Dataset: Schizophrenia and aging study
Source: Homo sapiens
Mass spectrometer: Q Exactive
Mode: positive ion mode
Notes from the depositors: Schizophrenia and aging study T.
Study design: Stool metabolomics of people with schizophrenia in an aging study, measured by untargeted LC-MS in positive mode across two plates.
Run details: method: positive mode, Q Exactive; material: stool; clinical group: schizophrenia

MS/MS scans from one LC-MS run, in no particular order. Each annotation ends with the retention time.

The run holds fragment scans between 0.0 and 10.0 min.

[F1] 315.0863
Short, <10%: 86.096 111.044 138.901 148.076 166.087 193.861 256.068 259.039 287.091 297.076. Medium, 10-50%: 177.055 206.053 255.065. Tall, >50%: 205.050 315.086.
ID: Ion C17H15O6+, likely [M+H]+ of C17H14O6; structure open. Estimated probability 0.93. Eluted at 3.2 min.
Peak formulas, by exact mass: 111.044 = C6H7O2+; 177.055 = C10H9O3+; 205.050 = C11H9O4+; 255.065 = C15H11O4+ (C2H4O2 lost); 287.091 = C16H15O5+ (CO lost); 297.076 = C17H13O5+ (H2O lost); 315.086 = precursor

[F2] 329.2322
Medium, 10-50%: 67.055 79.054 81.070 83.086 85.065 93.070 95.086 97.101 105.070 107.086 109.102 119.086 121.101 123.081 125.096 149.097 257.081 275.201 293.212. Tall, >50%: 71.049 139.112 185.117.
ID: Ion formula probably C18H33O5+. Estimated probability 0.69. Eluted at 3.1 min.
Peak formulas, by exact mass: 67.055 = C5H7+; 71.049 = C4H7O+; 79.054 = C6H7+; 81.070 = C6H9+; 83.086 = C6H11+; 85.065 = C5H9O+; 93.070 = C7H9+; 95.086 = C7H11+; 97.101 = C7H13+; 105.070 = C8H9+; 107.086 = C8H11+; 109.102 = C8H13+; 119.086 = C9H11+; 121.101 = C9H13+; 123.081 = C8H11O+; 125.096 = C8H13O+; 139.112 = C9H15O+; 149.097 = C10H13O+; 185.117 = C10H17O3+; 275.201 = C18H27O2+ (3 H2O lost); 293.212 = C18H29O3+ (2 H2O lost)

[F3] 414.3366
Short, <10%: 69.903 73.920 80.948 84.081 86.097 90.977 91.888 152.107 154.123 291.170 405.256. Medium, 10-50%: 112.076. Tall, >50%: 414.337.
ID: Composition C27H44NO2+; not identified further. Estimated probability 0.93. Eluted at 3.6 min.
Structure candidates for C27H43NO2 [M+H]+, most likely first: CC(C)CCCC(C)C1CCC2C3CC(=O)C4=CC(=NO)CCC4(C)C3CCC12C: 37%; CC(C)CCCC(C)C1CCC2C3CC(=O)C4=CNC(=O)CCC4(C)C3CCC12C: 12%; CC(CN1CCCC(=O)C1)C1CCC2C3CC=C4CC(O)CCC4(C)C3CCC12C: 6%; CC(CN1CCC(=O)CC1)C1CCC2C3CC=C4CC(O)CCC4(C)C3CCC12C: 6%; none of these: 39%
Peak formulas, by exact mass: 84.081 = C5H10N+; 86.097 = C5H12N+; 112.076 = C6H10NO+; 152.107 = C9H14NO+; 154.123 = C9H16NO+; 414.337 = precursor

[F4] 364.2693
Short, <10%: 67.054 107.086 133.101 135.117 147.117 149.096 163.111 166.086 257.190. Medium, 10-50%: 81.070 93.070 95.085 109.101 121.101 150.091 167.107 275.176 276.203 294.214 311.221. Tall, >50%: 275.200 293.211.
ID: Composition C18H38NO6+; not identified further. Likely class: Fatty Acyls. Estimated probability 1.00. Eluted at 3.8 min.
Peak formulas, by exact mass: 67.054 = C5H7+; 81.070 = C6H9+; 93.070 = C7H9+; 95.085 = C7H11+; 107.086 = C8H11+; 109.101 = C8H13+; 121.101 = C9H13+; 133.101 = C10H13+; 135.117 = C10H15+; 147.117 = C11H15+; 149.096 = C10H13O+; 150.091 = C9H12NO+; 163.111 = C11H15O+; 166.086 = C9H12NO2+; 167.107 = C10H15O2+; 275.200 = C18H27O2+ (H11NO4 lost); 293.211 = C18H29O3+ (H9NO3 lost); 311.221 = C18H31O4+ (2 H2O + NH3 lost)

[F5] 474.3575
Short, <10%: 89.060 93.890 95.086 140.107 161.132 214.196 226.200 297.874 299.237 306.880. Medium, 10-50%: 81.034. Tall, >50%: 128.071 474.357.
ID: Composition C29H48NO4+; not identified further. Estimated probability 0.93. Eluted at 3.2 min.
Peak formulas, by exact mass: 81.034 = C5H5O+; 95.086 = C7H11+; 128.071 = C6H10NO2+; 140.107 = C8H14NO+; 161.132 = C12H17+; 299.237 = C21H31O+; 474.357 = precursor

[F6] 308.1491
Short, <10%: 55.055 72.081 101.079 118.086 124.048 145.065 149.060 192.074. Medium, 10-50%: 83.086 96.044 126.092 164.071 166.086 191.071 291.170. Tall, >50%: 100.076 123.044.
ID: Composition C16H22NO5+; not identified further. Estimated probability 0.93. Eluted at 2.9 min.
Peak formulas, by exact mass: 55.055 = C4H7+; 72.081 = C4H10N+; 83.086 = C6H11+; 96.044 = C5H6NO+; 100.076 = C5H10NO+; 118.086 = C5H12NO2+; 123.044 = C7H7O2+; 126.092 = C7H12NO+; 145.065 = C10H9O+; 149.060 = C9H9O2+; 164.071 = C9H10NO2+; 166.086 = C9H12NO2+; 191.071 = C11H11O3+

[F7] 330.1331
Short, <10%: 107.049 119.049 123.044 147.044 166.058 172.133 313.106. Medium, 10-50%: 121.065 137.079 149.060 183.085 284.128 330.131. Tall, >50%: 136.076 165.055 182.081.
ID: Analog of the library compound (O=C(CCc1ccccc1)NC(Cc1ccc(O)cc1)C(=O)O); mass difference +15.9949, +O. (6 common, 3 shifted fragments) Ion C18H20NO5+, neutral C18H19NO5. Reads as an extra oxygen (hydroxylated or oxidized form). The scaffold is a hypothesis. Eluted at 2.9 min.
Peak formulas, by exact mass: 107.049 = C7H7O+; 119.049 = C8H7O+; 121.065 = C8H9O+; 123.044 = C7H7O2+; 136.076 = C8H10NO+; 147.044 = C9H7O2+; 149.060 = C9H9O2+; 165.055 = C9H9O3+; 182.081 = C9H12NO3+; 284.128 = C17H18NO3+ (CH2O2 lost); 330.131 = precursor

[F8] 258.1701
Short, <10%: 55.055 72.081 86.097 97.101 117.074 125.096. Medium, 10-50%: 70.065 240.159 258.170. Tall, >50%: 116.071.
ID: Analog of 3-hydroxynonanoyl proline (CCCCCCC(O)CC(=O)N1CCCC1C(=O)O); mass difference -14.0157, -CH2. 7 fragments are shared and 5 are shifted. So [M+H]+ of C13H23NO4. Suggests one CH2 fewer (demethylated form or lower homolog). The formula is firmer than the structure. Eluted at 2.9 min.
Peak formulas, by exact mass: 55.055 = C4H7+; 70.065 = C4H8N+; 97.101 = C7H13+; 116.071 = C5H10NO2+; 125.096 = C8H13O+; 240.159 = C13H22NO3+ (H2O lost); 258.170 = precursor

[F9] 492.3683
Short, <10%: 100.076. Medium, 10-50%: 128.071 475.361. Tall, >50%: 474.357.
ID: Ion C29H50NO5+, likely [M+H]+ of C29H49NO5; structure open. Likely class: Steroids and steroid derivatives. Estimated probability 0.91. Eluted at 3.2 min.
Peak formulas, by exact mass: 100.076 = C5H10NO+; 128.071 = C6H10NO2+; 474.357 = C29H48NO4+ (H2O lost)

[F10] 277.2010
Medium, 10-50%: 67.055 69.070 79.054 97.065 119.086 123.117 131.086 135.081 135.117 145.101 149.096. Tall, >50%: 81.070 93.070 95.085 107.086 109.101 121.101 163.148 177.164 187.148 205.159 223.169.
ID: Ion C14H29O5+, likely [M+H]+ of C14H28O5; structure open. Estimated probability 0.98. Eluted at 3.0 min.
Peak formulas, by exact mass: 67.055 = C5H7+; 69.070 = C5H9+; 79.054 = C6H7+; 81.070 = C6H9+; 93.070 = C7H9+; 95.085 = C7H11+; 97.065 = C6H9O+; 107.086 = C8H11+; 109.101 = C8H13+; 119.086 = C9H11+; 121.101 = C9H13+; 123.117 = C9H15+; 131.086 = C10H11+; 135.081 = C9H11O+; 135.117 = C10H15+; 145.101 = C11H13+; 149.096 = C10H13O+; 163.148 = C12H19+; 177.164 = C13H21+; 187.148 = C14H19+ (H10O5 lost); 205.159 = C14H21O+ (H8O4 lost); 223.169 = C14H23O2+ (3 H2O lost)

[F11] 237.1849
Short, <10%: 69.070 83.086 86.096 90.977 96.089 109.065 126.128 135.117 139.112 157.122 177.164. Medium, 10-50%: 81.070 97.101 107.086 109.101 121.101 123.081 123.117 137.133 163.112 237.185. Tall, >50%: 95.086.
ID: Composition C15H25O2+; not identified further. Estimated probability 1.00. Eluted at 3.2 min.
Peak formulas, by exact mass: 69.070 = C5H9+; 81.070 = C6H9+; 83.086 = C6H11+; 95.086 = C7H11+; 97.101 = C7H13+; 107.086 = C8H11+; 109.065 = C7H9O+; 109.101 = C8H13+; 121.101 = C9H13+; 123.081 = C8H11O+; 123.117 = C9H15+; 135.117 = C10H15+; 137.133 = C10H17+; 139.112 = C9H15O+ (C6H10O lost); 157.122 = C9H17O2+ (C6H8 lost); 163.112 = C11H15O+ (C4H10O lost); 177.164 = C13H21+ (C2H4O2 lost); 237.185 = precursor

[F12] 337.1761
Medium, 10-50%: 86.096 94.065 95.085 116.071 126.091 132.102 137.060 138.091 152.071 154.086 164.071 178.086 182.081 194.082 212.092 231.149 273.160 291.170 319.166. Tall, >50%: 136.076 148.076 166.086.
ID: Ion C17H25N2O5+, likely [M+H]+ of C17H24N2O5; structure open. Estimated probability 0.80. Eluted at 3.0 min.
Peak formulas, by exact mass: 86.096 = C5H12N+; 94.065 = C6H8N+; 95.085 = C7H11+; 116.071 = C5H10NO2+; 126.091 = C7H12NO+; 132.102 = C6H14NO2+; 136.076 = C8H10NO+; 137.060 = C8H9O2+; 138.091 = C8H12NO+; 148.076 = C9H10NO+; 152.071 = C8H10NO2+; 154.086 = C8H12NO2+; 164.071 = C9H10NO2+; 166.086 = C9H12NO2+; 178.086 = C10H12NO2+; 182.081 = C9H12NO3+; 194.082 = C10H12NO3+; 212.092 = C10H14NO4+; 231.149 = C14H19N2O+; 273.160 = C16H21N2O2+ (CH2O2 + H2O lost); 291.170 = C16H23N2O3+ (CH2O2 lost); 319.166 = C17H23N2O4+ (H2O lost)

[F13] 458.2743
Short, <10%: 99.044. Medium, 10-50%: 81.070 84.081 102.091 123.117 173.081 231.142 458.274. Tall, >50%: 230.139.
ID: Composition C23H40NO8+; not identified further. Likely class: Carboxylic acids and derivatives. Estimated probability 0.93. Eluted at 3.4 min.
Peak formulas, by exact mass: 81.070 = C6H9+; 84.081 = C5H10N+; 99.044 = C5H7O2+; 102.091 = C5H12NO+; 123.117 = C9H15+; 173.081 = C8H13O4+; 230.139 = C11H20NO4+; 458.274 = precursor

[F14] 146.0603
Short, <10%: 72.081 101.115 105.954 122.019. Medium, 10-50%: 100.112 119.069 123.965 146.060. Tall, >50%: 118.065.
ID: Composition C9H8NO+; not identified further. Likely class: Indoles and derivatives. Estimated probability 1.00. Eluted at 2.9 min.
Peak formulas, by exact mass: 118.065 = C8H8N+ (CO lost); 146.060 = precursor

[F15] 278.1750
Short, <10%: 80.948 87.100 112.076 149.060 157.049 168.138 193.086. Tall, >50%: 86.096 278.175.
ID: Composition C16H24NO3+; not identified further. Likely class: Piperidines. Estimated probability 1.00. Eluted at 3.6 min.
Peak formulas, by exact mass: 86.096 = C5H12N+; 112.076 = C6H10NO+; 149.060 = C9H9O2+; 168.138 = C10H18NO+; 193.086 = C11H13O3+ (C5H11N lost); 278.175 = precursor

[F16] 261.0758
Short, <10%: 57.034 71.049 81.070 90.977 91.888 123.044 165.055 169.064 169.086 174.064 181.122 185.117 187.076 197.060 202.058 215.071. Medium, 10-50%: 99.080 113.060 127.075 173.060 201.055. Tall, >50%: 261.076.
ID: Composition C14H13O5+; not identified further. Estimated probability 0.99. Eluted at 3.0 min.
Peak formulas, by exact mass: 57.034 = C3H5O+; 71.049 = C4H7O+; 81.070 = C6H9+; 113.060 = C6H9O2+; 123.044 = C7H7O2+; 165.055 = C9H9O3+ (C5H4O2 lost); 169.064 = C12H9O+ (C2H4O4 lost); 173.060 = C11H9O2+ (C3H4O3 lost); 187.076 = C12H11O2+ (C2H2O3 lost); 197.060 = C13H9O2+ (CH2O2 + H2O lost); 201.055 = C12H9O3+ (C2H4O2 lost); 215.071 = C13H11O3+ (CH2O2 lost); 261.076 = precursor

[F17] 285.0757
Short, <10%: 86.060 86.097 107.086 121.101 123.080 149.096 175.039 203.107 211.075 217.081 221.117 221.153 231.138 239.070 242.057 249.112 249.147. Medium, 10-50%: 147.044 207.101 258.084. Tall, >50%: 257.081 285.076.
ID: Composition C16H13O5+; not identified further. Estimated probability 0.97. Eluted at 3.3 min.
Peak formulas, by exact mass: 147.044 = C9H7O2+; 175.039 = C10H7O3+; 211.075 = C14H11O2+ (C2H2O3 lost); 239.070 = C15H11O3+ (CH2O2 lost); 257.081 = C15H13O4+ (CO lost); 285.076 = precursor

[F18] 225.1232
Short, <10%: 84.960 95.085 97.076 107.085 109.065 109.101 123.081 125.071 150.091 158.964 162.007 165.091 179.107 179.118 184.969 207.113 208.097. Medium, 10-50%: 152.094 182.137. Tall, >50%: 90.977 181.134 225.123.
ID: Ion C11H17N2O3+, likely [M+H]+ of C11H16N2O3; structure open. Estimated probability 0.91. Eluted at 2.8 min.
Peak formulas, by exact mass: 95.085 = C7H11+; 97.076 = C5H9N2+; 107.085 = C8H11+; 109.065 = C7H9O+; 109.101 = C8H13+; 123.081 = C8H11O+; 125.071 = C6H9N2O+; 150.091 = C9H12NO+ (C2H5NO2 lost); 152.094 = C8H12N2O+•; 165.091 = C10H13O2+ (CH4N2O lost); 179.118 = C10H15N2O+ (CH2O2 lost); 181.134 = C10H17N2O+ (CO2 lost); 207.113 = C11H15N2O2+ (H2O lost); 208.097 = C11H14NO3+ (NH3 lost); 225.123 = precursor

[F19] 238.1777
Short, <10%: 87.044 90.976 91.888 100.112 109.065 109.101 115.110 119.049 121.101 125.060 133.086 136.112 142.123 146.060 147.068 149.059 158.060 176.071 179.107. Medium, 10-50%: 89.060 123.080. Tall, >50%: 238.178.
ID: Composition C12H25NNaO2+; not identified further. Another ion of the same compound would help confirm this. Estimated probability 0.98. Eluted at 3.6 min.
Peak formulas, by exact mass: 87.044 = C4H7O2+; 100.112 = C6H14N+; 109.065 = C7H9O+; 109.101 = C8H13+; 121.101 = C9H13+; 123.080 = C8H11O+; 136.112 = C9H14N+; 142.123 = C8H16NO+ (C4H9NaO lost); 238.178 = precursor
